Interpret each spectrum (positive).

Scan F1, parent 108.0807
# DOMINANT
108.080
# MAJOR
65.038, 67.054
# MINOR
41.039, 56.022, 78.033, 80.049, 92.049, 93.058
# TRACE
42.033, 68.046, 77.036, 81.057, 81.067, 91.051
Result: Putatively 2,6-Dimethylpyridine (C7H9N, [M+H]+): Cc1cccc(C)n1. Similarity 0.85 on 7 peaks.
Peaks:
41.039 = C3H5+ (C4H5N lost)
42.033 = C2H4N+ (C5H6 lost)
65.038 = C5H5+ (C2H5N lost)
67.054 = C5H7+ (C2H3N lost)
80.049 = C5H6N+ (C2H4 lost)
92.049 = C6H6N+ (CH4 lost)
93.058 = C6H7N+•
108.080 = C7H10N+ precursor

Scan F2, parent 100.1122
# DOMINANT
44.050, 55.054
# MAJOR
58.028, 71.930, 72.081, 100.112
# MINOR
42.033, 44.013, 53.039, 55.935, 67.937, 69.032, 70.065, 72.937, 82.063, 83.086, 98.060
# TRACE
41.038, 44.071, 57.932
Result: C6H14N+; most likely C6H13N as [M+H]+. No structure assigned. (p = 0.95).
Structure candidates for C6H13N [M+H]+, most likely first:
CC1CCCCN1 0.13
Cyclohexylamine, NC1CCCCC1 0.06
2,5-dimethylpyrrolidine, CC1CCC(C)N1 0.03
other 0.78
Peaks:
41.038 = C3H5+ (C3H9N lost)
42.033 = C2H4N+ (C4H10 lost)
44.050 = C2H6N+ (C4H8 lost)
53.039 = C4H5+ (C2H9N lost)
55.054 = C4H7+ (C2H7N lost)
70.065 = C4H8N+ (C2H6 lost)
72.081 = C4H10N+ (C2H4 lost)
83.086 = C6H11+ (NH3 lost)

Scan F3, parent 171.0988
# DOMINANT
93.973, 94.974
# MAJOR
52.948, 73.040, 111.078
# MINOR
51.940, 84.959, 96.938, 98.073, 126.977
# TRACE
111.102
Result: Unknown.

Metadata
Sample origin: Homo sapiens
Acquired on: 6545 Q-TOF LC/MS
Study: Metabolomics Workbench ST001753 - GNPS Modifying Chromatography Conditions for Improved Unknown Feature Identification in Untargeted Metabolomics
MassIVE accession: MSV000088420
